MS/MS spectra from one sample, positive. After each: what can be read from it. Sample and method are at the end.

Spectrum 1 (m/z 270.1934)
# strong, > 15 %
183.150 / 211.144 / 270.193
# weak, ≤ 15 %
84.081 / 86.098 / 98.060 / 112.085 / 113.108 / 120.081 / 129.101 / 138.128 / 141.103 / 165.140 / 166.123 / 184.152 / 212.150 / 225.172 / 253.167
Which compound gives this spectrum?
Ion C12H24N5O2+, likely [M+H]+ of C12H23N5O2; structure open. Retention 1.4 min.
Possible structures for C12H23N5O2 [M+H]+ (probability): cyclo(L-Leu-Arg), CC(C)CC1NC(=O)C(CCCNC(=N)N)NC1=O 0.44; CCC(C)C1NC(=O)C(CCCNC(=N)N)NC1=O (in silico) 0.07; none of these 0.49
Peaks: 270.193: C12H24N5O2+ (precursor); 253.167: C12H21N4O2+; 225.172: C11H21N4O+; 211.144: C11H19N2O2+; 183.150: C10H19N2O+; 166.123: C10H16NO+; 141.103: C7H13N2O+; 138.128: C9H16N+; 120.081: C8H10N+; 113.108: C6H13N2+; 98.060: C5H8NO+; 84.081: C5H10N+

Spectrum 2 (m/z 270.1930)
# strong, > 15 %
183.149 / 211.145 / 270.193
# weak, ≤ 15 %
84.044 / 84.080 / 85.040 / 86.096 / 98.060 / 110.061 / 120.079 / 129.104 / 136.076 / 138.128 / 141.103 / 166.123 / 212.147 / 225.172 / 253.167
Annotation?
Ion C12H24N5O2+, likely [M+H]+ of C12H23N5O2; structure open. Retention 1.4 min.
Possible structures for C12H23N5O2 [M+H]+ (probability): cyclo(L-Leu-Arg), CC(C)CC1NC(=O)C(CCCNC(=N)N)NC1=O 0.44; CCC(C)C1NC(=O)C(CCCNC(=N)N)NC1=O (in silico) 0.07; none of these 0.49
Peaks: 270.193: C12H24N5O2+ (precursor); 253.167: C12H21N4O2+; 225.172: C11H21N4O+; 211.145: C11H19N2O2+; 183.149: C10H19N2O+; 166.123: C10H16NO+; 141.103: C7H13N2O+; 138.128: C9H16N+; 136.076: C8H10NO+; 110.061: C6H8NO+; 98.060: C5H8NO+; 86.096: C5H12N+; 85.040: C3H5N2O+; 84.080: C5H10N+

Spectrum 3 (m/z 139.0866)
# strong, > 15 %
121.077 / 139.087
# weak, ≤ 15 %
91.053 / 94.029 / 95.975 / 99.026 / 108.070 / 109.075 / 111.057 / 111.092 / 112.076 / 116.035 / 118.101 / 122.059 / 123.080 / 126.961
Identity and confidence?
Ion C7H11N2O+, likely [M+H]+ of C7H10N2O; structure open. Retention 1.6 min.
Possible structures for C7H10N2O [M+H]+ (probability): 2,3,4,5-tetrahydro-1H-indazol-4-ol, OC1CC=CC2=C1CNN2 0.16; 4,5,6,7-tetrahydro-3H-cyclopenta[b]pyrazin-3-ol, OC1C=NC2=C(CCC2)N1 0.13; none of these 0.71
Peaks: 139.087: C7H11N2O+ (precursor); 121.077: C7H9N2+; 112.076: C6H10NO+; 111.092: C6H11N2+; 109.075: C6H9N2+; 94.029: C5H4NO+

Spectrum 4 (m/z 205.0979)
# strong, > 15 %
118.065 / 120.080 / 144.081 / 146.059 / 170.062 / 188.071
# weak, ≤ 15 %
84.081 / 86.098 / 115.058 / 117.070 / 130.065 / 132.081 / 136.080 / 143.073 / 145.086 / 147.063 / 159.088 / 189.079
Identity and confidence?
Ion C11H13N2O2+, likely [M+H]+ of C11H12N2O2; structure open. Retention 1.6 min.
Possible structures for C11H12N2O2 [M+H]+ (probability): Tryptophan, NC(Cc1c[nH]c2ccccc12)C(=O)O 0.34; none of these 0.66
Peaks: 189.079: C11H11NO2+•; 188.071: C11H10NO2+; 146.059: C9H8NO+; 144.081: C10H10N+; 132.081: C9H10N+; 130.065: C9H8N+; 118.065: C8H8N+; 117.070: C9H9+; 84.081: C5H10N+

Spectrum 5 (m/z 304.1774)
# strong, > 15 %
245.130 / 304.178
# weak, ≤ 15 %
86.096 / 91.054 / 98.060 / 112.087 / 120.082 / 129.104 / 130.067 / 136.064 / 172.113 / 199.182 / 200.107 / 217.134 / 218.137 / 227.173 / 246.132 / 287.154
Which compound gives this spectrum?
Ion C15H22N5O2+, likely [M+H]+ of C15H21N5O2; structure open. Retention 1.7 min.
Possible structures for C15H21N5O2 [M+H]+ (probability): N=C(N)NCCCC1NC(=O)C(Cc2ccccc2)NC1=O 0.41; none of these 0.59
Peaks: 304.178: C15H22N5O2+ (precursor); 245.130: C14H17N2O2+; 217.134: C13H17N2O+; 200.107: C13H14NO+; 172.113: C12H14N+; 120.082: C8H10N+; 112.087: C5H10N3+; 98.060: C5H8NO+; 91.054: C7H7+; 86.096: C5H12N+

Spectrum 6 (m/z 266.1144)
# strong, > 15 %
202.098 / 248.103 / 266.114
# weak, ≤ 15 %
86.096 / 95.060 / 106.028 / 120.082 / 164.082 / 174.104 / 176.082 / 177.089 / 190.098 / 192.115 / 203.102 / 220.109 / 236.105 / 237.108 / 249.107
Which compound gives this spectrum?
Ion C12H16N3O4+, likely [M+H]+ of C12H15N3O4; structure open. Retention 1.8 min.
Peaks: 266.114: C12H16N3O4+ (precursor); 248.103: C12H14N3O3+; 236.105: C11H14N3O3+; 220.109: C11H14N3O2+; 202.098: C11H12N3O+; 190.098: C10H12N3O+; 176.082: C9H10N3O+; 164.082: C8H10N3O+; 106.028: C6H4NO+; 95.060: C5H7N2+; 86.096: C5H12N+

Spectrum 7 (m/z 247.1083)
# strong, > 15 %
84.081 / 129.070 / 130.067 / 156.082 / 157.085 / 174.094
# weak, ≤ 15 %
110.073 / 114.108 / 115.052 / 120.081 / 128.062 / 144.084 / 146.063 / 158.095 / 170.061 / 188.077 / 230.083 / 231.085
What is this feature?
The ion is C13H15N2O3+. Retention 1.9 min.
Possible structures for C13H14N2O3 [M+H]+ (probability): Hyrtioreticulin C, CC1NC(C(=O)O)Cc2c[nH]c3ccc(O)c1c23 0.05; NC1CCc2cccc3c2N(C1=O)C(C(=O)O)C3 0.05; CC1NC(C(=O)O)C(O)c2c1[nH]c1ccccc21 (in silico) 0.04; none of these 0.86
Peaks: 230.083: C13H12NO3+; 170.061: C11H8NO+; 156.082: C11H10N+; 129.070: C10H9+; 120.081: C8H10N+; 84.081: C5H10N+

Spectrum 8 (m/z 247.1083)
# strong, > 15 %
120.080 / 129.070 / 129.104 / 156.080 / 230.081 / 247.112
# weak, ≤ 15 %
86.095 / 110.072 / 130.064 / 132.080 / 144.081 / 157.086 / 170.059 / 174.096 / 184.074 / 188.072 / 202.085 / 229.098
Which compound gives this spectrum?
Ion C13H15N2O3+, likely [M+H]+ of C13H14N2O3; structure open. Retention 2.0 min.
Possible structures for C13H14N2O3 [M+H]+ (probability): O=C(O)C1Cc2c([nH]c3ccccc23)C(CO)N1 0.50; O=C(O)C1Cc2c([nH]c3ccccc23)CN1CO 0.04; N-Acetyltryptophan, CC(=O)NC(Cc1c[nH]c2ccccc12)C(=O)O 0.03; none of these 0.43
Peaks: 230.081: C13H12NO3+; 229.098: C13H13N2O2+; 202.085: C12H12NO2+; 188.072: C11H10NO2+; 170.059: C11H8NO+; 156.080: C11H10N+; 144.081: C10H10N+; 132.080: C9H10N+; 129.070: C10H9+

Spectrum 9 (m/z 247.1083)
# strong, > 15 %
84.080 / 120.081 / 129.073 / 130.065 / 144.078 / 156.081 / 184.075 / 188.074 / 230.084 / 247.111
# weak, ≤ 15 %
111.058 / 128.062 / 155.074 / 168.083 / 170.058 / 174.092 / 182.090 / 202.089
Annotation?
Ion C13H15N2O3+, likely [M+H]+ of C13H14N2O3; structure open. Retention 2.0 min.
Possible structures for C13H14N2O3 [M+H]+ (probability): O=C(O)C1Cc2c([nH]c3ccccc23)C(CO)N1 0.50; O=C(O)C1Cc2c([nH]c3ccccc23)CN1CO 0.04; N-Acetyltryptophan, CC(=O)NC(Cc1c[nH]c2ccccc12)C(=O)O 0.03; none of these 0.43
Peaks: 247.111: C13H15N2O3+ (precursor); 184.075: C12H10NO+; 174.092: C11H12NO+; 156.081: C11H10N+; 155.074: C11H9N+•; 130.065: C9H8N+; 128.062: C10H8+•; 120.081: C8H10N+; 84.080: C5H10N+

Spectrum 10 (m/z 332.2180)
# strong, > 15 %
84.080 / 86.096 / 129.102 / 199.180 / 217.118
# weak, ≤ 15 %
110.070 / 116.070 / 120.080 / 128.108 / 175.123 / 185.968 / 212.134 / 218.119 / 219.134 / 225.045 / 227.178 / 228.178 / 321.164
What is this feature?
Ion C15H30N3O5+, likely [M+H]+ of C15H29N3O5; structure open. Retention 2.1 min.
Peaks: 219.134: C9H19N2O4+; 217.118: C9H17N2O4+; 199.180: C11H23N2O+; 175.123: C11H15N2+; 129.102: C6H13N2O+; 128.108: C7H14NO+; 120.080: C8H10N+; 116.070: C5H10NO2+; 86.096: C5H12N+; 84.080: C5H10N+

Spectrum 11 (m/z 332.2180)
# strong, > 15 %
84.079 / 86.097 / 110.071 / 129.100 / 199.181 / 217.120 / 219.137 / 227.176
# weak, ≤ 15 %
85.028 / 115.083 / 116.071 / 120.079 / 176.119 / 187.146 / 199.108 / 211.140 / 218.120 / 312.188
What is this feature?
Ion C15H30N3O5+, likely [M+H]+ of C15H29N3O5; structure open. Retention 2.1 min.
Peaks: 227.176: C12H23N2O2+; 217.120: C9H17N2O4+; 199.181: C11H23N2O+; 199.108: C9H15N2O3+; 176.119: C10H14N3+; 116.071: C5H10NO2+; 110.071: C5H8N3+; 86.097: C5H12N+; 85.028: C4H5O2+

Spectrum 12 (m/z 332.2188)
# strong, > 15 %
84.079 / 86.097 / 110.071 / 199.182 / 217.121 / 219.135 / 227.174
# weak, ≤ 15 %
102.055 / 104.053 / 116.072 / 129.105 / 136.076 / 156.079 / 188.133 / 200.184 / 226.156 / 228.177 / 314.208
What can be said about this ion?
Ion C15H30N3O5+, likely [M+H]+ of C15H29N3O5; structure open. Retention 2.1 min.
Peaks: 314.208: C15H28N3O4+; 226.156: C11H20N3O2+; 219.135: C9H19N2O4+; 217.121: C12H15N3O+•; 199.182: C11H23N2O+; 136.076: C8H10NO+; 110.071: C5H8N3+; 102.055: C4H8NO2+; 86.097: C5H12N+

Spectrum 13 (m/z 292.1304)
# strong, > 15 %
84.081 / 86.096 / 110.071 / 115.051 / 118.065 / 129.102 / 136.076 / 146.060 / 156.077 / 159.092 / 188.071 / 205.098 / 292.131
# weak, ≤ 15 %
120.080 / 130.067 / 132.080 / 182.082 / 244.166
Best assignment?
Ion C14H18N3O4+, likely [M+H]+ of C14H17N3O4; structure open. Retention 2.2 min.
Possible structures for C14H17N3O4 [M+H]+ (probability): NC(CO)C(=O)NC(Cc1c[nH]c2ccccc12)C(=O)O 0.49; NC(COC(=O)C(N)Cc1c[nH]c2ccccc12)C(=O)O 0.04; none of these 0.47
Peaks: 292.131: C14H18N3O4+ (precursor); 205.098: C11H13N2O2+; 188.071: C11H10NO2+; 182.082: C9H12NO3+; 159.092: C10H11N2+; 156.077: C6H10N3O2+; 146.060: C9H8NO+; 136.076: C8H10NO+; 132.080: C9H10N+; 129.102: C6H13N2O+; 118.065: C8H8N+; 115.051: C4H7N2O2+; 110.071: C5H8N3+; 86.096: C5H12N+; 84.081: C5H10N+

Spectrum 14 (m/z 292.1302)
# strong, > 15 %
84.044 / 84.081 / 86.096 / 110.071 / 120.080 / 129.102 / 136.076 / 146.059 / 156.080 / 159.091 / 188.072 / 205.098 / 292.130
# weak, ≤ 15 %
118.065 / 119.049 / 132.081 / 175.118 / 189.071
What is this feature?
Ion C14H18N3O4+, likely [M+H]+ of C14H17N3O4; structure open. Likely class: Carboxylic acids and derivatives. Retention 2.2 min.
Possible structures for C14H17N3O4 [M+H]+ (probability): NC(CO)C(=O)NC(Cc1c[nH]c2ccccc12)C(=O)O 0.49; NC(COC(=O)C(N)Cc1c[nH]c2ccccc12)C(=O)O 0.04; none of these 0.47
Peaks: 292.130: C14H18N3O4+ (precursor); 205.098: C11H13N2O2+; 188.072: C11H10NO2+; 159.091: C10H11N2+; 146.059: C9H8NO+; 136.076: C8H10NO+; 132.081: C9H10N+; 129.102: C6H13N2O+; 120.080: C8H10N+; 119.049: C8H7O+; 118.065: C8H8N+; 110.071: C5H8N3+; 86.096: C5H12N+; 84.081: C5H10N+; 84.044: C4H6NO+

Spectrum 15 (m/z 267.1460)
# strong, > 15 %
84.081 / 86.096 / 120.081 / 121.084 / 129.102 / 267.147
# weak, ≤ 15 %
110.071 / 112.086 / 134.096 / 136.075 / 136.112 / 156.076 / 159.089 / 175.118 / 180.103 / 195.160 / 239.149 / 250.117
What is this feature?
Tentative composition C12H19N4O3+. Retention 2.2 min.
Peaks: 267.147: C12H19N4O3+ (precursor); 195.160: C10H19N4+; 180.103: C10H14NO2+; 175.118: C6H15N4O2+; 156.076: C6H10N3O2+; 136.112: C9H14N+; 134.096: C9H12N+; 129.102: C6H13N2O+; 120.081: C8H10N+; 112.086: C5H10N3+; 110.071: C5H8N3+; 86.096: C5H12N+; 84.081: C5H10N+

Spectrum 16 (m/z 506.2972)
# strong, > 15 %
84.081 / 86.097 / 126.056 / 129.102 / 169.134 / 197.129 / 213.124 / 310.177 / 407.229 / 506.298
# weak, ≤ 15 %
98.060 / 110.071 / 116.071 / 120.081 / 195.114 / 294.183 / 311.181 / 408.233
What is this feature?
Ion C25H40N5O6+, likely [M+H]+ of C25H39N5O6; structure open. Retention 2.3 min.
Possible structures for C25H39N5O6 [M+H]+ (probability): CC(C)C(N)C(=O)N1CCCC1C(=O)N1CCCC1C(=O)N1CCCC1C(=O)N1CCCC1C(=O)O (in silico) 0.20; none of these 0.80
Peaks: 506.298: C25H40N5O6+ (precursor); 407.229: C20H31N4O5+; 310.177: C15H24N3O4+; 213.124: C10H17N2O3+; 197.129: C10H17N2O2+; 195.114: C10H15N2O2+; 169.134: C9H17N2O+; 129.102: C6H13N2O+; 126.056: C6H8NO2+; 120.081: C8H10N+; 116.071: C5H10NO2+; 110.071: C5H8N3+; 98.060: C5H8NO+; 86.097: C5H12N+; 84.081: C5H10N+

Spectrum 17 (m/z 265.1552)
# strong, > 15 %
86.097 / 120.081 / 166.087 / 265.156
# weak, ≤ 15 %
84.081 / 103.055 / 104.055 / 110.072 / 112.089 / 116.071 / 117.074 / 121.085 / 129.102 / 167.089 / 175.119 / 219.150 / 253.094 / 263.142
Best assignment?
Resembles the [M+H]+ spectrum of Glycyl-L-phenylalanine (NCC(=O)NC(Cc1ccccc1)C(=O)O, m/z 223.1077); the precursor differs by +C3H6. Likely C14H20N2O3, observed as [M+H]+. The link is tentative. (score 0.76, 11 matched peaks). Retention 2.4 min.
Peaks: 265.156: C14H21N2O3+ (precursor); 219.150: C13H19N2O+; 166.087: C9H12NO2+; 129.102: C6H13N2O+; 120.081: C8H10N+; 103.055: C8H7+; 86.097: C5H12N+; 84.081: C5H10N+

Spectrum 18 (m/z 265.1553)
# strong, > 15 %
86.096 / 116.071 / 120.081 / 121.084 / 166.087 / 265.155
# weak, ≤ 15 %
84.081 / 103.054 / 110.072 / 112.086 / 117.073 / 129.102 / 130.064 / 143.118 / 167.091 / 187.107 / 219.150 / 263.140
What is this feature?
Ion C14H21N2O3+, likely [M+H]+ of C14H20N2O3; structure open. Retention 2.4 min.
Possible structures for C14H20N2O3 [M+H]+ (probability): Valylphenylalanine, CC(C)C(N)C(=O)NC(Cc1ccccc1)C(=O)O 0.30; none of these 0.70
Peaks: 265.155: C14H21N2O3+ (precursor); 219.150: C13H19N2O+; 166.087: C9H12NO2+; 143.118: C7H15N2O+; 129.102: C6H13N2O+; 120.081: C8H10N+; 116.071: C5H10NO2+; 103.054: C8H7+; 86.096: C5H12N+; 84.081: C5H10N+

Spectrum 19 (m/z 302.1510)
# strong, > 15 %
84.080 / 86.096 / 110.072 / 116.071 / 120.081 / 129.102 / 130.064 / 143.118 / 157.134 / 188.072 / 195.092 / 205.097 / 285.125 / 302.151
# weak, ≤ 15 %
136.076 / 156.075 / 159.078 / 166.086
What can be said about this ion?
Ion C16H20N3O3+, likely [M+H]+ of C16H19N3O3; structure open. Retention 2.4 min.
Possible structures for C16H19N3O3 [M+H]+ (probability): prolyltryptophan, O=C(O)C(Cc1c[nH]c2ccccc12)NC(=O)C1CCCN1 0.47; none of these 0.53
Peaks: 302.151: C16H20N3O3+ (precursor); 285.125: C16H17N2O3+; 205.097: C11H13N2O2+; 195.092: C13H11N2+; 188.072: C11H10NO2+; 166.086: C9H12NO2+; 143.118: C7H15N2O+; 136.076: C8H10NO+; 129.102: C6H13N2O+; 120.081: C8H10N+; 116.071: C5H10NO2+; 110.072: C5H8N3+; 86.096: C5H12N+; 84.080: C5H10N+

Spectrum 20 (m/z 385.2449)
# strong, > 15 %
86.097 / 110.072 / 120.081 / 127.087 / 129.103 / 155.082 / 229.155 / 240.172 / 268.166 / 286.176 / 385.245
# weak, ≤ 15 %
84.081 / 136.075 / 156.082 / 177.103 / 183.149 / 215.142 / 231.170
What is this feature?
Ion C18H33N4O5+, likely [M+H]+ of C18H32N4O5; structure open. Retention 2.5 min.
Peaks: 385.245: C18H33N4O5+ (precursor); 286.176: C13H24N3O4+; 268.166: C13H22N3O3+; 240.172: C12H22N3O2+; 231.170: C11H23N2O3+; 229.155: C11H21N2O3+; 183.149: C10H19N2O+; 177.103: C10H13N2O+; 155.082: C7H11N2O2+; 136.075: C8H10NO+; 129.103: C6H13N2O+; 127.087: C6H11N2O+; 120.081: C8H10N+; 110.072: C5H8N3+; 86.097: C5H12N+; 84.081: C5H10N+

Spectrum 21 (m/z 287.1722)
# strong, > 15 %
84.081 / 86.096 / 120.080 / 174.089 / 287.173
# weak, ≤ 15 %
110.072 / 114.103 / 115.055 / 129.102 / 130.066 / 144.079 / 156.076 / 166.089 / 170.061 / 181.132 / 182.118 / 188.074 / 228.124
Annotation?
Ion C12H23N4O4+, likely [M+H]+ of C12H22N4O4; structure open. Retention 2.5 min.
Peaks: 287.173: C12H23N4O4+ (precursor); 228.124: C11H18NO4+; 182.118: C10H16NO2+; 156.076: C6H10N3O2+; 130.066: C9H8N+; 129.102: C6H13N2O+; 120.080: C8H10N+; 115.055: C9H7+; 114.103: C5H12N3+; 110.072: C5H8N3+; 86.096: C5H12N+; 84.081: C5H10N+

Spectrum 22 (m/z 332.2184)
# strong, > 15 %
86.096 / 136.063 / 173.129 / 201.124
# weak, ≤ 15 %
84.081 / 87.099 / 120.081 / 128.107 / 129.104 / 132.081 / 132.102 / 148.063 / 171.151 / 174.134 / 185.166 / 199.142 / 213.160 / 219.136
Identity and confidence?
Ion C15H30N3O5+, likely [M+H]+ of C15H29N3O5; structure open. Retention 2.5 min.
Peaks: 213.160: C11H21N2O2+; 201.124: C9H17N2O3+; 185.166: C10H21N2O+; 173.129: C8H17N2O2+; 136.063: C7H8N2O+•; 132.102: C6H14NO2+; 128.107: C7H14NO+; 120.081: C8H10N+; 86.096: C5H12N+; 84.081: C5H10N+

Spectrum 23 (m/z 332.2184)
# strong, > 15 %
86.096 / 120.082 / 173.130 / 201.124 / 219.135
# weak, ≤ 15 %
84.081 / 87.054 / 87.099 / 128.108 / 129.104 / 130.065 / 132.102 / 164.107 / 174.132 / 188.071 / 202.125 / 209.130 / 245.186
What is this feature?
Ion C15H30N3O5+, likely [M+H]+ of C15H29N3O5; structure open. Retention 2.6 min.
Peaks: 245.186: C12H25N2O3+; 219.135: C9H19N2O4+; 201.124: C9H17N2O3+; 173.130: C8H17N2O2+; 164.107: C10H14NO+; 132.102: C6H14NO2+; 130.065: C9H8N+; 128.108: C7H14NO+; 120.082: C8H10N+; 87.054: C3H7N2O+; 86.096: C5H12N+; 84.081: C5H10N+

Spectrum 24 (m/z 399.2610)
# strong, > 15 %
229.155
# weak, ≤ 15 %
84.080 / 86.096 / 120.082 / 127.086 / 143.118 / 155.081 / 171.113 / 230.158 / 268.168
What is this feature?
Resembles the [M+H]+ spectrum of diprotin A (CCC(C)C(N)C(=O)N1CCCC1C(=O)NC(C(=O)O)C(C)CC, m/z 342.2387); the precursor differs by +C2H3NO. Formula C19H34N4O5, [M+H]+. The link is tentative. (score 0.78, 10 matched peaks). Retention 2.6 min.
Peaks: 229.155: C11H21N2O3+; 143.118: C7H15N2O+; 127.086: C6H11N2O+; 86.096: C5H12N+; 84.080: C5H10N+

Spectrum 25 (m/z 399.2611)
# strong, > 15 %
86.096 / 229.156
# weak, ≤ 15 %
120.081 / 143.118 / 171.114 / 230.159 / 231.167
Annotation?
Ion C19H35N4O5+, likely [M+H]+ of C19H34N4O5; structure open. Retention 2.7 min.
Peaks: 229.156: C11H21N2O3+; 171.114: C8H15N2O2+; 143.118: C7H15N2O+; 120.081: C8H10N+; 86.096: C5H12N+

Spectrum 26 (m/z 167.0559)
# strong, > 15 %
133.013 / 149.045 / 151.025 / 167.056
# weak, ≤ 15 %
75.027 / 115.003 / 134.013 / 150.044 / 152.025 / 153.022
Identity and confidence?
The ion is C6H15OS2+. Another ion of the same compound would help confirm this. Retention 2.8 min.
Peaks: 167.056: C6H15OS2+ (precursor); 151.025: C5H11OS2+; 149.045: C6H13S2+; 133.013: C5H9S2+

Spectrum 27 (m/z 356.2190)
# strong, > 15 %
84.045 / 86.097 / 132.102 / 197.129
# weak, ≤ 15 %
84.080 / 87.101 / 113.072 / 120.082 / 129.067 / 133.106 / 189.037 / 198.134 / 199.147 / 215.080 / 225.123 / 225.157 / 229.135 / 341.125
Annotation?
The ion is C17H30N3O5+. Retention 2.8 min.
Peaks: 225.123: C11H17N2O3+; 197.129: C10H17N2O2+; 132.102: C6H14NO2+; 86.097: C5H12N+; 84.080: C5H10N+; 84.045: C4H6NO+

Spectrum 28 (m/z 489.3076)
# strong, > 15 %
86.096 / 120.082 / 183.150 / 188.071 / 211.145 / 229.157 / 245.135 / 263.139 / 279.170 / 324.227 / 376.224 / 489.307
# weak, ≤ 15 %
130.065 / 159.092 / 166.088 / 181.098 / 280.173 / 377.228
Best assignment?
Ion C26H41N4O5+, likely [M+H]+ of C26H40N4O5; structure open. Retention 2.9 min.
Peaks: 489.307: C26H41N4O5+ (precursor); 376.224: C20H30N3O4+; 324.227: C17H30N3O3+; 279.170: C15H23N2O3+; 263.139: C14H19N2O3+; 245.135: C19H17+; 229.157: C14H19N3+•; 211.145: C11H19N2O2+; 188.071: C11H10NO2+; 183.150: C10H19N2O+; 181.098: C9H13N2O2+; 159.092: C10H11N2+; 130.065: C9H8N+; 120.082: C8H10N+; 86.096: C5H12N+

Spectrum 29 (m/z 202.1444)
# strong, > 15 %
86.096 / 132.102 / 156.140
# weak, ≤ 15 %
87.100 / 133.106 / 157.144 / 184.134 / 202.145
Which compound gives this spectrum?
Ion C10H20NO3+, likely [M+H]+ of C10H19NO3; structure open. Likely class: Carboxylic acids and derivatives. Retention 2.9 min.
Peaks: 202.145: C10H20NO3+ (precursor); 184.134: C10H18NO2+; 132.102: C6H14NO2+; 86.096: C5H12N+

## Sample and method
Mass spectrometer: maXis
Run details: method: maXis; run type: blank
Title: UCSF E lenta cultures of 30 isolates
Keywords: culture
